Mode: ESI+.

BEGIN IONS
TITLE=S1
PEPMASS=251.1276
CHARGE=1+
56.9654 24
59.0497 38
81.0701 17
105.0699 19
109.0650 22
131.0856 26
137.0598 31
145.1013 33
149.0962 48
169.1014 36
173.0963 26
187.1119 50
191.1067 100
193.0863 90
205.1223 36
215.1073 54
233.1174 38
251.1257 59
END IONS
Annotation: Unknown. Elutes at 2.4 min.

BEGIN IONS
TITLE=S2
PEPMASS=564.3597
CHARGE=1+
87.0442 10 C4H7O2+
89.0598 100 C4H9O2+
133.0860 57 C6H13O3+
177.1123 16 C8H17O4+
END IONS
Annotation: Level 2: dodecaethylene glycol | C24H50O13 | [M+NH4]+ | O(CCOCCOCCOCCO)CCOCCOCCOCCOCCOCCOCCOCCO. Compound class: Organic oxygen compounds / Organooxygen compounds. Elutes at 2.5 min.

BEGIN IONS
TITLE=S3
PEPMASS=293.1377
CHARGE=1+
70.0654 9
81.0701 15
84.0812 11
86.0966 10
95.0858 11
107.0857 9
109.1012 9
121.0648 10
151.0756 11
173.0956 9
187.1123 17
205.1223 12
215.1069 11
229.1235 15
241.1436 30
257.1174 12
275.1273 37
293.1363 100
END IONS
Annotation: Not annotated. Elutes at 2.5 min.

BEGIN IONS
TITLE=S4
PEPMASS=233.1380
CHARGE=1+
56.9653 12
67.0546 13 C5H7+
81.0700 15 C6H9+
84.0809 14
91.0545 12 C7H7+
107.0855 23 C8H11+
109.1014 27 C8H13+
133.1013 70 C10H13+
145.1015 18
151.1118 45 C10H15O+ (loss of CH6O4)
157.0857 20 C8H13O3+ (loss of C3H8O2)
161.0965 14 C11H13O+ (loss of H8O4)
179.1056 15 C11H15O2+ (loss of 3 H2O)
187.0867 20
187.1485 19
215.1278 100 C11H19O4+ (loss of H2O)
216.1314 16
217.1064 21 C10H17O5+ (loss of CH4)
END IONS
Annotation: C11H21O5+ fits the precursor and fragments; [M+H]+ of C11H20O5. Structure not assigned. Elutes at 2.5 min.

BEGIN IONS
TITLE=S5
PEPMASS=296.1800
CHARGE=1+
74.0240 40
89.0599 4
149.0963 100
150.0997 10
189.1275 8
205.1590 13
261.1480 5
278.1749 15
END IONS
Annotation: Unknown. Elutes at 2.5 min.

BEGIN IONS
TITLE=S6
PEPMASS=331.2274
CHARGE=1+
81.0701 7 C6H9+
95.0857 5 C7H11+
105.0700 7 C8H9+
107.0856 6 C8H11+
123.0441 16 C7H7O2+
131.0856 6 C10H11+
133.1012 5 C10H13+
147.1168 8 C11H15+
149.0599 100 C9H9O2+
150.0632 9
161.0598 7 C10H9O2+
161.0961 7 C11H13O+
165.0549 11 C9H9O3+
295.0958 9
295.2046 5 C21H27O+ (loss of 2 H2O)
313.1068 12
313.2160 9 C21H29O2+ (loss of H2O)
331.2274 15 precursor
END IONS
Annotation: Composition C21H31O3+; not identified further. Estimated probability 1.00. Elutes at 2.5 min.
Possible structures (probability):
7% Bezisterim, C#CC1(O)CCC2C3C(O)C=C4CC(O)CCC4(C)C3CCC21C as [M+H]+
6% CC(=O)C1(O)CCC2C3CCC4CC(O)CCC4(C)C3C(=O)CC21C as [M+H-H2O]+
3% Dehydroepiandrosterone acetate, CC(=O)OC1CCC2(C)C(=CCC3C4CCC(=O)C4(C)CCC32)C1 as [M+H]+
84% something else

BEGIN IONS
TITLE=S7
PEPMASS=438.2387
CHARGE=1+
70.0656 13
72.0811 39 C4H10N+
84.0810 12
86.0966 21
120.0810 16
147.0441 94 C9H7O2+
148.0473 6
180.1020 18
203.1189 9 C12H15N2O+
204.1021 100 C12H14NO2+
205.1056 12
221.1290 14 C12H17N2O2+
249.1118 6
274.1917 9 C16H24N3O+
275.1739 20 C16H23N2O2+
292.2015 67 C16H26N3O2+
293.2054 12
438.2384 46 precursor
END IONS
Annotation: C25H31N3O4, [M+H]+: Dicoumaroyl Spermidine or an isomer (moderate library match). O=C(C=Cc1ccc(O)cc1)NCCCCNCCCNC(=O)C=Cc1ccc(O)cc1. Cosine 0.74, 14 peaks. Elutes at 2.5 min.

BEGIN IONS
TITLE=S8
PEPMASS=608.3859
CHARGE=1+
87.0442 13 C4H7O2+
89.0598 100 C4H9O2+
131.0703 4
133.0860 57 C6H13O3+
177.1123 15 C8H17O4+
END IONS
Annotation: [M+NH4]+ of C26H54O14. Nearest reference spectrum HO-PEG13-OH, OCCOCCOCCOCCOCCOCCOCCOCCOCCOCCOCCOCCOCCO; the fit is partial, so an isomer is as likely. Elutes at 2.5 min.

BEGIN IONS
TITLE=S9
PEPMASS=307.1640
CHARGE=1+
81.0701 5 C6H9+
124.0758 6 C7H10NO+
126.0914 9 C7H12NO+
136.0757 10 C8H10NO+
138.0914 31 C8H12NO+
152.0706 15 C8H10NO2+
164.0707 100 C9H10NO2+
165.0743 10
170.0813 7 C8H12NO3+
180.1020 28 C10H14NO2+
181.1055 41
182.0814 27 C9H12NO3+
182.1050 4
289.1520 6
END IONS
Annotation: Composition C16H23N2O4+; not identified further. Estimated probability 0.99. Elutes at 2.5 min.

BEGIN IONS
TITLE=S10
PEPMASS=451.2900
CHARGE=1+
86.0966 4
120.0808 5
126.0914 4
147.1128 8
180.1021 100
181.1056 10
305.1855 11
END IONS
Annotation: Unassigned. Elutes at 2.5 min.

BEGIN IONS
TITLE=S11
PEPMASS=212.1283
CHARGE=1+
55.0548 9 C4H7+
69.0703 5 C5H9+
81.0701 7 C6H9+
83.0857 9 C6H11+
93.0700 7 C7H9+
95.0855 6 C7H11+
97.1012 8 C7H13+
98.0601 8 C5H8NO+
124.1121 12 C8H14N+ (loss of C3H4O3)
126.0913 11 C7H12NO+ (loss of C4H6O2)
135.1169 5 C10H15+ (loss of CH3NO3)
138.1277 16 C9H16N+ (loss of C2H2O3)
152.1069 11 C9H14NO+ (loss of C2H4O2)
166.1227 24 C10H16NO+ (loss of CH2O2)
194.1176 100 C11H16NO2+ (loss of H2O)
195.0652 10
195.1208 14
212.1283 32 precursor
END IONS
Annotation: Composition C11H18NO3+; not identified further. Estimated probability 1.00. Elutes at 2.6 min.

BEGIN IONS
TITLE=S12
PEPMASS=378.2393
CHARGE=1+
72.0811 34 C4H10N+
81.0700 6 C6H9+
86.0966 100 C5H12N+
95.0856 5 C7H11+
109.1011 5 C8H13+
120.0808 13 C8H10N+
121.1015 5
127.0210 6
166.0867 8 C9H12NO2+
185.1649 76 C10H21N2O+
186.1684 6
213.1600 28 C11H21N2O2+
257.1027 7
265.1549 5 C14H21N2O3+
289.1786 6
299.1247 9
323.1963 12 C17H27N2O4+ (loss of C3H5N)
360.1180 6
END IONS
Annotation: Likely formula C20H31N3O4 ([M+H]+, ion C20H32N3O4+). Estimated probability 0.95. Elutes at 2.6 min.
Possible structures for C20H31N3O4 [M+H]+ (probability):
44% Ile-Val-Phe, CCC(C)C(N)C(=O)NC(C(=O)NC(Cc1ccccc1)C(=O)O)C(C)C
4% Leu-Val-Phe, CC(C)CC(N)C(=O)NC(C(=O)NC(Cc1ccccc1)C(=O)O)C(C)C
3% Val-Ile-Phe, CCC(C)C(NC(=O)C(N)C(C)C)C(=O)NC(Cc1ccccc1)C(=O)O
49% something else

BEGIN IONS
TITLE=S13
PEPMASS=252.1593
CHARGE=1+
81.0701 8 C6H9+
95.0856 8 C7H11+
105.0701 9 C8H9+
107.0855 8 C8H11+
119.0857 8 C9H11+
121.1013 8
137.0961 9 C9H13O+
145.1013 9 C11H13+
147.1171 12 C11H15+
171.1169 9 C13H15+ (loss of CH7NO3)
189.1271 9 C13H17O+ (loss of CH5NO2)
193.0864 11 C11H13O3+ (loss of C3H9N)
206.1541 39 C13H20NO+ (loss of CH2O2)
207.1017 14 C12H15O3+ (loss of C2H7N)
217.1229 10 C14H17O2+ (loss of H2O + NH3)
234.1490 38 C14H20NO2+ (loss of H2O)
235.1314 14
252.1593 100 precursor
END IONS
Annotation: Composition C14H22NO3+; not identified further. Estimated probability 0.99. Elutes at 2.6 min.

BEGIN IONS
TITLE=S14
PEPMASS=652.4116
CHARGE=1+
87.0442 15 C4H7O2+
89.0598 100 C4H9O2+
131.0703 5 C6H11O3+
133.0860 59 C6H13O3+
177.1122 14 C8H17O4+
329.1472 9
END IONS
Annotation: Formula C28H58O15, ion [M+NH4]+. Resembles HO-PEG14-OH (OCCOCCOCCOCCOCCOCCOCCOCCOCCOCCOCCOCCOCCOCCO) but not peak for peak; possibly an isomer. Elutes at 2.6 min.

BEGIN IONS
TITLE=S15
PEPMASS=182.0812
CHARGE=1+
113.9638 6
136.0757 73 C8H10NO+ (loss of CH2O2)
137.0792 6
164.0707 100 C9H10NO2+ (loss of H2O)
165.0742 12
END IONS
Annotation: Composition C9H12NO3+; not identified further. Estimated probability 0.99. Elutes at 2.6 min.

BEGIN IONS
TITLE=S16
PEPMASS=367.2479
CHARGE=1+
81.0701 51 C6H9+
95.0855 42 C7H11+
105.0700 44 C8H9+
107.0855 55 C8H11+
109.1012 36 C8H13+
119.0855 33 C9H11+
131.0856 35 C10H11+
133.1012 38 C10H13+
145.1013 42 C11H13+
147.1168 59 C11H15+
157.1014 30 C12H13+
159.1168 36 C12H15+
267.1740 28 C19H23O+
285.1844 32 C19H25O2+ (loss of C2H10O3)
295.2052 39 C21H27O+ (loss of H8O4)
313.2154 64 C21H29O2+ (loss of 3 H2O)
331.2266 100 C21H31O3+ (loss of 2 H2O)
349.2377 60 C21H33O4+ (loss of H2O)
END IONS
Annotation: Likely formula C21H34O5 ([M+H]+, ion C21H35O5+). Likely class: Steroids and steroid derivatives. Estimated probability 0.96. Elutes at 2.6 min.
Possible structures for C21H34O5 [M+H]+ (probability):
36% Cortolone, CC12CCC(O)CC1CCC1C2C(=O)CC2(C)C1CCC2(O)C(O)CO
3% CC12CC(=O)C3C(CCC4C(O)C(O)CCC43C)C1CCC2C(O)CO (in silico)
61% something else

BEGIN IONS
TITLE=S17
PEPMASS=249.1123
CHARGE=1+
133.1013 5 C10H13+
161.0963 9 C11H13O+ (loss of C3H4O3)
174.0680 4
175.0754 5 C11H11O2+ (loss of C3H6O2)
189.0911 100 C12H13O2+ (loss of C2H4O2)
190.0948 15
203.1067 24 C13H15O2+ (loss of CH2O2)
213.0915 5 C14H13O2+ (loss of 2 H2O)
215.1279 5
231.1018 23 C14H15O3+ (loss of H2O)
232.1052 5
249.1113 9 precursor
END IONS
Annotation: Likely formula C14H16O4 ([M+H]+, ion C14H17O4+). Estimated probability 0.71. Elutes at 2.7 min.
Possible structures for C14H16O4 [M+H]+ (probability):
12% CC1=C2CC34CC(=O)OC3CC(C)(O4)C2CC1=O
4% Dykellic acid, C=C1C=C(CCC(=O)O)C(=O)OC1C=CC=CC
3% CC1CCC23CC(=O)OC2C2(C)C(=O)C=CC12O3
81% something else

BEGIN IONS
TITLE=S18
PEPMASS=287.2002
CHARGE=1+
81.0701 16 C6H9+
93.0698 12 C7H9+
95.0856 25 C7H11+
119.0858 18 C9H11+
121.1011 21
133.1010 13 C10H13+
135.0806 17 C9H11O+
145.1013 18 C11H13+
147.1170 19 C11H15+
159.1170 26 C12H15+
175.0869 22
185.1326 17 C14H17+
193.1223 36 C12H17O2+ (loss of C7H10)
230.0924 17
241.1952 100 C18H25+ (loss of CH2O2)
242.1987 23
269.1905 12 C19H25O+ (loss of H2O)
287.2000 34 precursor
END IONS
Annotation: Composition C19H27O2+; not identified further. Estimated probability 1.00. Elutes at 2.7 min.

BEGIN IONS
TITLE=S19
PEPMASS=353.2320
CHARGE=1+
81.0701 48 C6H9+
95.0856 47 C7H11+
107.0856 42 C8H11+
109.1013 34 C8H13+
119.0856 34 C9H11+
121.1012 36
126.0914 49
145.1013 40 C11H13+
147.1169 53 C11H15+
159.1171 34 C12H15+
193.1223 41 C12H17O2+
229.1952 58 C17H25+
253.1950 74 C19H25+
271.2054 99 C19H27O+ (loss of CH6O4)
289.2159 100 C19H29O2+ (loss of CH2O2 + H2O)
291.1701 45
299.2001 54 C20H27O2+ (loss of 3 H2O)
317.2110 31 C20H29O3+ (loss of 2 H2O)
END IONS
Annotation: Likely formula C20H32O5 ([M+H]+, ion C20H33O5+). Estimated probability 0.91. Elutes at 2.7 min.

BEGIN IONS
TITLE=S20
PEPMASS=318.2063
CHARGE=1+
95.0856 6 C7H11+
107.0492 19 C7H7O+
107.0856 6 C8H11+
133.0648 23 C9H9O+
145.0648 6 C10H9O+
147.1168 6 C11H15+
148.0757 9 C9H10NO+
166.0865 10 C9H12NO2+
187.0756 8 C12H11O2+
194.0810 7 C10H12NO3+
253.1952 10
263.1060 6
271.2052 7
281.1170 16
299.1253 9
300.1953 100 C19H26NO2+ (loss of H2O)
301.1987 24
318.2063 93 precursor
END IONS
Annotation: Composition C19H28NO3+; not identified further. Estimated probability 0.99. Elutes at 2.7 min.

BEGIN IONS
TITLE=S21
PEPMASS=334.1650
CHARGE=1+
95.0856 4 C7H11+
107.0492 27 C7H7O+
133.0648 51 C9H9O+
134.0682 5
145.0649 8 C10H9O+
147.1169 5 C11H15+
161.0597 6 C10H9O2+
187.0754 23 C12H11O2+
205.0859 14 C12H13O3+
239.1065 5 C16H15O2+ (loss of C2H9NO3)
253.1953 6
263.1064 17 C18H15O2+ (loss of H9NO3)
269.1895 5
271.2052 7
281.1169 100 C18H17O3+ (loss of 2 H2O + NH3)
282.1202 22
289.2154 5
315.1956 5
END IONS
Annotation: Likely formula C18H20O5 ([M+NH4]+, ion C18H24NO5+). Estimated probability 0.94. Elutes at 2.8 min.

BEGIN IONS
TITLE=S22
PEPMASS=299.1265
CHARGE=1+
74.0604 9
92.0706 8
107.0492 78 C7H7O+
131.0857 10
133.0649 67 C9H9O+
145.0649 21 C10H9O+
161.0599 18 C10H9O2+
179.0703 14 C10H11O3+
187.0755 40 C12H11O2+
205.0859 14 C12H13O3+ (loss of C6H6O)
239.1069 12 C16H15O2+ (loss of C2H4O2)
253.1950 15
263.1063 49 C18H15O2+ (loss of 2 H2O)
264.1101 11
264.1591 9
281.1169 100 C18H17O3+ (loss of H2O)
282.1206 22
282.1690 15
END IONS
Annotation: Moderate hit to Enterolactone, c1cc(O)cc(CC2COC(=O)C2Cc2cccc(O)c2)c1; C18H18O4 as [M+H]+. The formula is firmer than the structure. Class: Furanoid lignans. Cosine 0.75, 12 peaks. Elutes at 2.8 min.

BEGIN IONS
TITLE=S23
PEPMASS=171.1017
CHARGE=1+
55.0184 7 C3H3O+
55.0548 86 C4H7+
67.0546 15 C5H7+
69.0339 8 C4H5O+
69.0703 15 C5H9+
79.0545 16 C6H7+ (loss of C3H8O3)
81.0701 18 C6H9+ (loss of C3H6O3)
83.0493 9 C5H7O+ (loss of C4H8O2)
83.0857 63 C6H11+ (loss of C3H4O3)
85.0286 9 C4H5O2+ (loss of C5H10O)
88.9528 8
89.0711 13
93.0700 7 C7H9+ (loss of C2H6O3)
97.1013 100 C7H13+ (loss of C2H2O3)
98.1046 9
107.0856 25 C8H11+ (loss of CH2O2 + H2O)
125.0962 31 C8H13O+ (loss of CH2O2)
148.9771 14
END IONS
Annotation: Composition C9H15O3+; not identified further. Likely class: Lactones. Estimated probability 1.00. Elutes at 2.8 min.

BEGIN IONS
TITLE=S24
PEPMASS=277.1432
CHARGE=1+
81.0701 9 C6H9+
135.0805 11 C9H11O+
145.0649 33 C10H9O+
157.1014 9 C12H13+
161.0963 11 C11H13O+
163.0756 87 C10H11O2+
171.1170 10 C13H15+
186.1040 16 C13H14O+•
199.1118 46 C14H15O+ (loss of C2H6O3)
200.1151 9
213.1279 23 C15H17O+ (loss of CH2O2 + H2O)
213.1637 26
231.1745 14
241.1225 41 C16H17O2+ (loss of 2 H2O)
259.1328 100 C16H19O3+ (loss of H2O)
259.1682 10
260.1362 19
277.1432 33 precursor
END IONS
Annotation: Composition C16H21O4+; not identified further. Estimated probability 1.00. Elutes at 2.8 min.

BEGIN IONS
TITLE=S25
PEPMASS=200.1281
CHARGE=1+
55.0547 8 C4H7+
83.0857 20 C6H11+
95.0856 11 C7H11+
119.0856 9 C9H11+ (loss of CH7NO3)
126.0913 100 C7H12NO+ (loss of C3H6O2)
127.0948 8
128.9507 5
137.0961 18 C9H13O+ (loss of CH5NO2)
165.0912 6 C10H13O2+ (loss of H2O + NH3)
200.1281 49 precursor
END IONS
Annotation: Likely formula C10H17NO3 ([M+H]+, ion C10H18NO3+). Estimated probability 0.94. Elutes at 2.8 min.

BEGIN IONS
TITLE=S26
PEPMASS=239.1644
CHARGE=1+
67.0546 61 C5H7+
69.0703 48 C5H9+
71.0859 71 C5H11+
79.0544 31 C6H7+
81.0702 36 C6H9+
87.0442 100 C4H7O2+
95.0856 91 C7H11+
97.0648 31 C6H9O+
99.0806 49 C6H11O+
105.0701 33 C8H9+
109.1013 61 C8H13+
113.0597 37 C6H9O2+
115.0391 52 C5H7O3+
119.0856 43 C9H11+
123.0805 73 C8H11O+
137.0961 31 C9H13O+
193.1589 51 C13H21O+ (loss of CH2O2)
221.1539 93 C14H21O2+ (loss of H2O)
END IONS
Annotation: Composition C14H23O3+; not identified further. Estimated probability 1.00. Elutes at 2.8 min.

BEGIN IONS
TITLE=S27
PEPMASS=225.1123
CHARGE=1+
137.0598 100 C8H9O2+ (loss of C4H8O2)
138.0631 9
161.0962 22 C11H13O+ (loss of CH2O2 + H2O)
179.1068 24 C11H15O2+ (loss of CH2O2)
207.1017 29 C12H15O3+ (loss of H2O)
208.1050 4
END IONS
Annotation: Likely formula C12H16O4 ([M+H]+, ion C12H17O4+). Estimated probability 0.98. Elutes at 2.8 min.

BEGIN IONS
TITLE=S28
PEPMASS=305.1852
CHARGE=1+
95.0855 6 C7H11+
108.0808 6 C7H10N+
124.0757 7 C7H10NO+
138.0913 14 C8H12NO+
166.0863 26 C9H12NO2+
168.1019 4 C9H14NO2+
180.1019 100 C10H14NO2+
181.1053 11
245.1647 13 C15H21N2O+ (loss of C2H4O2)
305.1852 11 precursor
END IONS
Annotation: Composition C17H25N2O3+; not identified further. Estimated probability 0.98. Elutes at 2.8 min.

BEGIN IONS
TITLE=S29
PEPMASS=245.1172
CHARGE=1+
69.0703 38 C5H9+
81.0701 16 C6H9+
93.0701 12 C7H9+
95.0857 12 C7H11+
97.0648 27 C6H9O+
121.0649 22 C8H9O+
121.1012 42
135.1170 13
139.1118 25
145.1011 14 C11H13+
147.0441 48 C9H7O2+ (loss of C6H10O)
149.0599 100 C9H9O2+ (loss of C6H8O)
163.1118 19 C11H15O+ (loss of C4H2O2)
194.1178 14
215.1069 15 C14H15O2+ (loss of CH2O)
227.1070 15 C15H15O2+ (loss of H2O)
227.1280 19
245.1170 95 precursor
END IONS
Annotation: Composition C15H17O3+; not identified further. Estimated probability 0.99. Elutes at 2.9 min.

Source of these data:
Organism: Rattus norvegicus
Acquired on: Q Exactive
Sample: material: feces
Study: ONR RatStudy
Keywords: Sleep Deprivation
MassIVE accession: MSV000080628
